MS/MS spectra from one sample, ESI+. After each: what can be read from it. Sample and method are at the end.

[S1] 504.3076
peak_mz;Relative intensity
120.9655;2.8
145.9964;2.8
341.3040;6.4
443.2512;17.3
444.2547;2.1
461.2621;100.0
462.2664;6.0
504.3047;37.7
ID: LPE 18:0, C23H48NO7P, [M+Na]+ (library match). Branching and the place of the chain on the backbone are not determined. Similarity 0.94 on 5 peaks.
Peaks: 341.3040 = C21H41O3+; 443.2512 = C21H41NaO6P+ (loss of C2H7NO); 461.2621 = C21H43NaO7P+ (loss of C2H5N); 504.3047 = C23H48NNaO7P+ (precursor)

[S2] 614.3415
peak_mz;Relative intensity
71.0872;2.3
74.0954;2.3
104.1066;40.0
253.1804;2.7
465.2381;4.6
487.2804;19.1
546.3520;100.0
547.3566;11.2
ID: No confident match or formula.

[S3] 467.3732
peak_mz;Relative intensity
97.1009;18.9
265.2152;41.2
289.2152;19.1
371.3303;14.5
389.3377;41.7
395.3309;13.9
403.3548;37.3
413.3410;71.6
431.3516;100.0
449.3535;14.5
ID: Ion formula C28H51O5+; adduct and structure open. (p = 0.99).
Peaks: 97.1009 = C7H13+; 265.2152 = C17H29O2+; 371.3303 = C26H43O+ (loss of C2H8O4); 395.3309 = C28H43O+ (loss of H8O4); 403.3548 = C27H47O2+ (loss of CH2O2 + H2O); 413.3410 = C28H45O2+ (loss of 3 H2O); 431.3516 = C28H47O3+ (loss of 2 H2O)

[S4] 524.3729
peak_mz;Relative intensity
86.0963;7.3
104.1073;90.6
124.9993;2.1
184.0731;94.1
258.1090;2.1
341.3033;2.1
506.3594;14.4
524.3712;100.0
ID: [M+H]+ of LPC 18:0, C26H54NO7P (rule-based lipid annotation). The spectrum gives chain length, not branching or attachment site.
Peaks: 86.0963 = C5H12N+; 104.1073 = C5H14NO+; 184.0731 = C5H15NO4P+; 506.3594 = C26H53NO6P+ (loss of H2O); 524.3712 = C26H55NO7P+ (precursor)

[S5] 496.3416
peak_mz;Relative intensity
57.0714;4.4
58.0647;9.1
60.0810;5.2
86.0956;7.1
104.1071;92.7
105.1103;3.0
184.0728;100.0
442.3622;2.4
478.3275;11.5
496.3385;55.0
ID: Level 3: LPC 16:0 | C24H50NO7P | [M+H]+.
Peaks: 58.0647 = C3H8N+; 60.0810 = C3H10N+; 86.0956 = C5H12N+; 104.1071 = C5H14NO+; 184.0728 = C5H15NO4P+; 478.3275 = C24H49NO6P+ (loss of H2O); 496.3385 = C24H51NO7P+ (precursor)

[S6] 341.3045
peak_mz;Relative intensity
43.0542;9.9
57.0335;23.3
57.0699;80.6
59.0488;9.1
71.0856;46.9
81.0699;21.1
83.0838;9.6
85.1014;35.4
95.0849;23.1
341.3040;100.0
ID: Ion formula C21H41O3+; adduct and structure open. (p = 1.00).
Peaks: 43.0542 = C3H7+; 57.0335 = C3H5O+; 57.0699 = C4H9+; 59.0488 = C3H7O+; 71.0856 = C5H11+; 81.0699 = C6H9+; 85.1014 = C6H13+; 95.0849 = C7H11+; 341.3040 = C21H41O3+ (precursor)

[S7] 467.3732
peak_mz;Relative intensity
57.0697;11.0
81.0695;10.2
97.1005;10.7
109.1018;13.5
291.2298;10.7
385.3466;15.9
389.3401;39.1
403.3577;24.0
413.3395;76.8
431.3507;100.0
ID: Ion formula C28H51O5+; adduct and structure open. (p = 0.99).
Peaks: 57.0697 = C4H9+; 81.0695 = C6H9+; 97.1005 = C7H13+; 109.1018 = C8H13+; 385.3466 = C27H45O+ (loss of CH6O4); 389.3401 = C26H45O2+ (loss of C2H6O3); 403.3577 = C27H47O2+ (loss of CH2O2 + H2O); 413.3395 = C28H45O2+ (loss of 3 H2O); 431.3507 = C28H47O3+ (loss of 2 H2O)

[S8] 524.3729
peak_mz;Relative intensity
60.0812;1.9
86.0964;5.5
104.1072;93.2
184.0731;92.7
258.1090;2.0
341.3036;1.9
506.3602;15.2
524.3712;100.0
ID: [M+H]+ of LPC 18:0, C26H54NO7P (rule-based lipid annotation).
Peaks: 86.0964 = C5H12N+; 104.1072 = C5H14NO+; 184.0731 = C5H15NO4P+; 506.3602 = C26H53NO6P+ (loss of H2O); 524.3712 = C26H55NO7P+ (precursor)

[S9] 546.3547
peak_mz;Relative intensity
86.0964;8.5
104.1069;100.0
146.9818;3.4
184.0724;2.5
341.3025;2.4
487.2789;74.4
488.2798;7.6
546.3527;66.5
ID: C26H54NO7P, seen as [M+Na]+: LPC 18:0. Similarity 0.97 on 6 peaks.
Peaks: 86.0964 = C5H12N+; 104.1069 = C5H14NO+; 146.9818 = C2H5NaO4P+; 487.2789 = C23H45NaO7P+ (loss of C3H9N); 546.3527 = C26H54NNaO7P+ (precursor)

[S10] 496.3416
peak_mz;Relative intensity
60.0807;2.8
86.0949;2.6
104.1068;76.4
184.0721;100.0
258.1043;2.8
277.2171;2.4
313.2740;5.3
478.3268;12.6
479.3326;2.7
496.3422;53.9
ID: Lipid: LPC 16:0 (C24H50NO7P, [M+H]+).
Peaks: 104.1068 = C5H14NO+; 184.0721 = C5H15NO4P+; 313.2740 = C19H37O3+; 478.3268 = C24H49NO6P+ (loss of H2O); 496.3422 = C24H51NO7P+ (precursor)

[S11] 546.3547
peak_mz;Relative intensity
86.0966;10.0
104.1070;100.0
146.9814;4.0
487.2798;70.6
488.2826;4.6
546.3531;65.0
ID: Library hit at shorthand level: LPC 18:0 | C26H54NO7P | [M+Na]+.
Peaks: 86.0966 = C5H12N+; 104.1070 = C5H14NO+; 146.9814 = C2H5NaO4P+; 487.2798 = C23H45NaO7P+ (loss of C3H9N); 546.3531 = C26H54NNaO7P+ (precursor)

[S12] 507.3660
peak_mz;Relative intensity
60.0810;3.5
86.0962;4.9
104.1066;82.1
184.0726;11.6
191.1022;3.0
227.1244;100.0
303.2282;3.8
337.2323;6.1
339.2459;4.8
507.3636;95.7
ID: No confident match or formula.

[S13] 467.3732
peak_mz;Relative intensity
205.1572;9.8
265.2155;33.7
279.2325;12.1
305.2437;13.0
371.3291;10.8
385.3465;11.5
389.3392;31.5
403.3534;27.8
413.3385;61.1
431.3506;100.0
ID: Ion formula C28H51O5+; adduct and structure open. (p = 0.99).
Peaks: 265.2155 = C17H29O2+; 371.3291 = C26H43O+ (loss of C2H8O4); 385.3465 = C27H45O+ (loss of CH6O4); 389.3392 = C26H45O2+ (loss of C2H6O3); 431.3506 = C28H47O3+ (loss of 2 H2O)

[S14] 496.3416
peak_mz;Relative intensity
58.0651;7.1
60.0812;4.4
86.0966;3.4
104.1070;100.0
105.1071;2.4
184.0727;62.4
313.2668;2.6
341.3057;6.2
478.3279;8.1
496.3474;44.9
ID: Lipid LPC 16:0 (C24H50NO7P, [M+H]+), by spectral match. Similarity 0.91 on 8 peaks.
Peaks: 60.0812 = C3H10N+; 86.0966 = C5H12N+; 104.1070 = C5H14NO+; 184.0727 = C5H15NO4P+; 478.3279 = C24H49NO6P+ (loss of H2O)

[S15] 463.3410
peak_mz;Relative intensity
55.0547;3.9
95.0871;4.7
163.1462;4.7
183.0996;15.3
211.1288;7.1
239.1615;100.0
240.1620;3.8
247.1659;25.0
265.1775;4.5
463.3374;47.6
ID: Not annotated.

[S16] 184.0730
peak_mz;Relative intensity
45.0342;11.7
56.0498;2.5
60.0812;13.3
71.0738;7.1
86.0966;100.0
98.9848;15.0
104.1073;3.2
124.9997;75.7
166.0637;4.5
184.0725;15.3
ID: Ion formula C5H15NO4P+; adduct and structure open. (p = 1.00).
Peaks: 45.0342 = C2H5O+; 60.0812 = C3H10N+; 86.0966 = C5H12N+ (loss of H3PO4); 98.9848 = H4O4P+ (loss of C5H11N); 124.9997 = C2H6O4P+ (loss of C3H9N); 184.0725 = C5H15NO4P+ (precursor)

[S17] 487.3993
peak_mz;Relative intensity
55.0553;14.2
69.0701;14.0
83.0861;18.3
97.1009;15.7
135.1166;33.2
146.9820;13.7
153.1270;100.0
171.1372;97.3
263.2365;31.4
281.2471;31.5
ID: Ion C28H55O6+, likely [M+H]+ of C28H54O6; structure open. (p = 0.97).
Peaks: 69.0701 = C5H9+; 83.0861 = C6H11+; 97.1009 = C7H13+; 135.1166 = C10H15+; 153.1270 = C10H17O+; 171.1372 = C10H19O2+; 263.2365 = C18H31O+; 281.2471 = C18H33O2+
Ranked candidates for C28H54O6 [M+H]+: CCCCCCCCC(O)C(CCCCCCCC(=O)O)OC(=O)CC(C)CCCC(C)(C)O 14%; CCCCCCCCC(OC(=O)CC(C)CCCC(C)(C)O)C(O)CCCCCCCC(=O)O 8%; not listed 78%

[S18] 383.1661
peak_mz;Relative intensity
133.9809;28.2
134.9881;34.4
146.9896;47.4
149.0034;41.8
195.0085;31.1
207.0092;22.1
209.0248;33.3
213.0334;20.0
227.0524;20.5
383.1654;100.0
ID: Unassigned.

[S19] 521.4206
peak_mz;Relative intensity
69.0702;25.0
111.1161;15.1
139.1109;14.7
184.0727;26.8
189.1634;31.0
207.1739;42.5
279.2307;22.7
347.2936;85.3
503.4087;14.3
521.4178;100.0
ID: Ion C32H57O5+; neutral C32H56O5, RDBE 5; structure open.
Peaks: 69.0702 = C5H9+; 111.1161 = C8H15+; 139.1109 = C9H15O+; 184.0727 = C9H12O4+•; 189.1634 = C14H21+; 207.1739 = C14H23O+; 279.2307 = C18H31O2+; 347.2936 = C23H39O2+; 503.4087 = C32H55O4+ (loss of H2O); 521.4178 = C32H57O5+ (precursor)

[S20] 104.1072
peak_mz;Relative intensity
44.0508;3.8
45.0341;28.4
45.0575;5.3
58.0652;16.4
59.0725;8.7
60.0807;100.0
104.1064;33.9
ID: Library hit: Choline; C5H14NO; [M]+; C[N+](C)(C)CCO. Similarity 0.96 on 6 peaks.
Peaks: 45.0341 = C2H5O+ (loss of C3H9N); 58.0652 = C3H8N+ dimethyliminium; 60.0807 = C3H10N+ protonated trimethylamine; 104.1064 = C5H14NO+ (precursor)

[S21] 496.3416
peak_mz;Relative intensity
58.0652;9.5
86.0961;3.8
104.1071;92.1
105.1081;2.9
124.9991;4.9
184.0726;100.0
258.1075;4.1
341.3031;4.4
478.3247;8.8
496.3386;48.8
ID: LPC 16:0, C24H50NO7P, [M+H]+; lysophosphatidylcholine by its class-specific fragments.
Peaks: 58.0652 = C3H8N+; 104.1071 = C5H14NO+; 124.9991 = C2H6O4P+; 184.0726 = C5H15NO4P+; 341.3031 = C21H41O3+; 496.3386 = C24H51NO7P+ (precursor)

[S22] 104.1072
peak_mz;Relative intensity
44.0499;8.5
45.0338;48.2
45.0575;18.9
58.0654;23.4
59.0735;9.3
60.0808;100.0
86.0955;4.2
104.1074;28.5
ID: [M]+, C5H14NO, C[N+](C)(C)CCO, Choline [level 2]. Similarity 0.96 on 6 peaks.
Peaks: 44.0499 = C2H6N+ (loss of C3H8O); 45.0338 = C2H5O+ (loss of C3H9N); 58.0654 = C3H8N+ dimethyliminium; 60.0808 = C3H10N+ protonated trimethylamine; 104.1074 = C5H14NO+ (precursor)

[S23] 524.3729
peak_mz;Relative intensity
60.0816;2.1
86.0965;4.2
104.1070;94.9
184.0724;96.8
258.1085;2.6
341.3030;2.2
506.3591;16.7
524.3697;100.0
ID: lysophosphatidylcholine; LPC 18:0; C26H54NO7P; [M+H]+. The spectrum gives chain length, not branching or attachment site.
Peaks: 86.0965 = C5H12N+; 104.1070 = C5H14NO+; 184.0724 = C5H15NO4P+; 506.3591 = C26H53NO6P+ (loss of H2O); 524.3697 = C26H55NO7P+ (precursor)

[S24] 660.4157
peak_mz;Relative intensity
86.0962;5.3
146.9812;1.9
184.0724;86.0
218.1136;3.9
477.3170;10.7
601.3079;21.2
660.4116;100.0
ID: Unknown.

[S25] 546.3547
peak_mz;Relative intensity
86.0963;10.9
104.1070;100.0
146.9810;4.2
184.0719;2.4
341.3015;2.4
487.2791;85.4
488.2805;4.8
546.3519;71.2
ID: C26H54NO7P, seen as [M+Na]+: LPC 18:0. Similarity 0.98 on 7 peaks.
Peaks: 86.0963 = C5H12N+; 104.1070 = C5H14NO+; 146.9810 = C2H5NaO4P+; 487.2791 = C23H45NaO7P+ (loss of C3H9N); 546.3519 = C26H54NNaO7P+ (precursor)

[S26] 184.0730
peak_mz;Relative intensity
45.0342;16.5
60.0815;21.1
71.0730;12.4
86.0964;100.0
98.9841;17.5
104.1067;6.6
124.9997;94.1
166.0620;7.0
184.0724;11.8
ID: Ion formula C5H15NO4P+; adduct and structure open. (p = 1.00).
Peaks: 45.0342 = C2H5O+; 60.0815 = C3H10N+; 86.0964 = C5H12N+ (loss of H3PO4); 98.9841 = H4O4P+ (loss of C5H11N); 104.1067 = C5H14NO+ (loss of HPO3); 124.9997 = C2H6O4P+ (loss of C3H9N); 166.0620 = C5H13NO3P+ (loss of H2O); 184.0724 = C5H15NO4P+ (precursor)

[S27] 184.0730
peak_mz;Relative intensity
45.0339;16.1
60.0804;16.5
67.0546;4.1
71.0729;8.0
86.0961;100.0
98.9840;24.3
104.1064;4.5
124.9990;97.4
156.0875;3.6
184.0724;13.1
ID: Ion formula C5H15NO4P+; adduct and structure open. (p = 1.00).
Peaks: 45.0339 = C2H5O+; 60.0804 = C3H10N+; 67.0546 = C5H7+; 86.0961 = C5H12N+ (loss of H3PO4); 98.9840 = H4O4P+ (loss of C5H11N); 104.1064 = C5H14NO+ (loss of HPO3); 124.9990 = C2H6O4P+ (loss of C3H9N); 184.0724 = C5H15NO4P+ (precursor)

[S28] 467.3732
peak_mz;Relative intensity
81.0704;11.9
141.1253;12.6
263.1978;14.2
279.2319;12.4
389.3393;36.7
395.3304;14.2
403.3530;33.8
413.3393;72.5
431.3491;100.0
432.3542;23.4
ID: Ion formula C28H51O5+; adduct and structure open. (p = 0.99).
Peaks: 81.0704 = C6H9+; 279.2319 = C18H31O2+; 389.3393 = C26H45O2+ (loss of C2H6O3); 395.3304 = C28H43O+ (loss of H8O4); 413.3393 = C28H45O2+ (loss of 3 H2O); 431.3491 = C28H47O3+ (loss of 2 H2O)

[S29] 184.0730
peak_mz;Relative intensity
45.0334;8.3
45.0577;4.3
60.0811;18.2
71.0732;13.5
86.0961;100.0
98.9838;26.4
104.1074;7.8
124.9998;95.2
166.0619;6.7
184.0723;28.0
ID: Ion formula C5H15NO4P+; adduct and structure open. (p = 1.00).
Peaks: 45.0334 = C2H5O+; 60.0811 = C3H10N+; 86.0961 = C5H12N+ (loss of H3PO4); 98.9838 = H4O4P+ (loss of C5H11N); 104.1074 = C5H14NO+ (loss of HPO3); 124.9998 = C2H6O4P+ (loss of C3H9N); 166.0619 = C5H13NO3P+ (loss of H2O); 184.0723 = C5H15NO4P+ (precursor)

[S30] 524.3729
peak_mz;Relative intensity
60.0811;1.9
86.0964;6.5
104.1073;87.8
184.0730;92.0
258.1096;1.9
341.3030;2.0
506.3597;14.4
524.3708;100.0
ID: Level 3: LPC 18:0 | C26H54NO7P | [M+H]+.
Peaks: 86.0964 = C5H12N+; 104.1073 = C5H14NO+; 184.0730 = C5H15NO4P+; 506.3597 = C26H53NO6P+ (loss of H2O); 524.3708 = C26H55NO7P+ (precursor)

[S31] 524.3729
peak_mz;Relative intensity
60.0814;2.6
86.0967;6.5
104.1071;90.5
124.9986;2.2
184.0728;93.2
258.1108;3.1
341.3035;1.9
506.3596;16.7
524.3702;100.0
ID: Fragments are those of a lysophosphatidylcholine. Mass fits LPC 18:0, C26H54NO7P, as [M+H]+. The spectrum gives chain length, not branching or attachment site.
Peaks: 86.0967 = C5H12N+; 104.1071 = C5H14NO+; 184.0728 = C5H15NO4P+; 506.3596 = C26H53NO6P+ (loss of H2O); 524.3702 = C26H55NO7P+ (precursor)

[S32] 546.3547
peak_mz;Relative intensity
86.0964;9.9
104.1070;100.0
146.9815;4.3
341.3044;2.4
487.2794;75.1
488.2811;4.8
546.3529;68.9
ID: [M+Na]+ of LPC 18:0, C26H54NO7P; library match, given at the level the spectrum supports. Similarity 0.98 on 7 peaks.
Peaks: 86.0964 = C5H12N+; 104.1070 = C5H14NO+; 146.9815 = C2H5NaO4P+; 341.3044 = C21H41O3+; 487.2794 = C23H45NaO7P+ (loss of C3H9N); 546.3529 = C26H54NNaO7P+ (precursor)

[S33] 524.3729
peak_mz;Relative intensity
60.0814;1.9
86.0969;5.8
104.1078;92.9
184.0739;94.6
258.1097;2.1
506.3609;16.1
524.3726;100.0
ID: lysophosphatidylcholine; LPC 18:0; C26H54NO7P; [M+H]+. The spectrum gives chain length, not branching or attachment site.
Peaks: 86.0969 = C5H12N+; 184.0739 = C5H15NO4P+; 506.3609 = C26H53NO6P+ (loss of H2O); 524.3726 = C26H55NO7P+ (precursor)

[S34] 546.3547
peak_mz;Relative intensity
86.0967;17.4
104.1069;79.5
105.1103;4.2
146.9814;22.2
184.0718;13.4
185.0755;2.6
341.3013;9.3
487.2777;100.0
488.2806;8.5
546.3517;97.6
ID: Lipid LPC 18:0 (C26H54NO7P, [M+Na]+), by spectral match. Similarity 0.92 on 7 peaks.
Peaks: 86.0967 = C5H12N+; 104.1069 = C5H14NO+; 146.9814 = C2H5NaO4P+; 487.2777 = C23H45NaO7P+ (loss of C3H9N); 546.3517 = C26H54NNaO7P+ (precursor)

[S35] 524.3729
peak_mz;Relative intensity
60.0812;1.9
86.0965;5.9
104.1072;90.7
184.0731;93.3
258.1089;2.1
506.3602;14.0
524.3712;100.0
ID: [M+H]+ of LPC 18:0, C26H54NO7P (rule-based lipid annotation).
Peaks: 86.0965 = C5H12N+; 104.1072 = C5H14NO+; 184.0731 = C5H15NO4P+; 506.3602 = C26H53NO6P+ (loss of H2O); 524.3712 = C26H55NO7P+ (precursor)

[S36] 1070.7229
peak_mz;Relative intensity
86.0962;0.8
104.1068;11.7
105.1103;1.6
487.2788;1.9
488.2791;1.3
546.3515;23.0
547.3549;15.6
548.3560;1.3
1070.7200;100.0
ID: Unassigned.

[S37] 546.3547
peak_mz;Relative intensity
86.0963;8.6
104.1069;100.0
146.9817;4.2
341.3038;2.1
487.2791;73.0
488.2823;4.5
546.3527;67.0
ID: LPC 18:0, C26H54NO7P, [M+Na]+ (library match). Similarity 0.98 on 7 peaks.
Peaks: 86.0963 = C5H12N+; 104.1069 = C5H14NO+; 146.9817 = C2H5NaO4P+; 341.3038 = C21H41O3+; 487.2791 = C23H45NaO7P+ (loss of C3H9N); 546.3527 = C26H54NNaO7P+ (precursor)

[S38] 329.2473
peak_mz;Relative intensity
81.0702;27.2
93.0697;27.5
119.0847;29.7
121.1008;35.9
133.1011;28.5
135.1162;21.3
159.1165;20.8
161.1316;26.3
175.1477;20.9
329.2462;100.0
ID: Ion formula C22H33O2+; adduct and structure open. (p = 1.00).
Peaks: 81.0702 = C6H9+; 93.0697 = C7H9+; 119.0847 = C9H11+; 121.1008 = C9H13+; 133.1011 = C10H13+; 135.1162 = C10H15+; 159.1165 = C12H15+; 161.1316 = C12H17+; 175.1477 = C13H19+; 329.2462 = C22H33O2+ (precursor)

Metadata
Species: Homo sapiens
Instrument: 6545 Q-TOF LC/MS
Study: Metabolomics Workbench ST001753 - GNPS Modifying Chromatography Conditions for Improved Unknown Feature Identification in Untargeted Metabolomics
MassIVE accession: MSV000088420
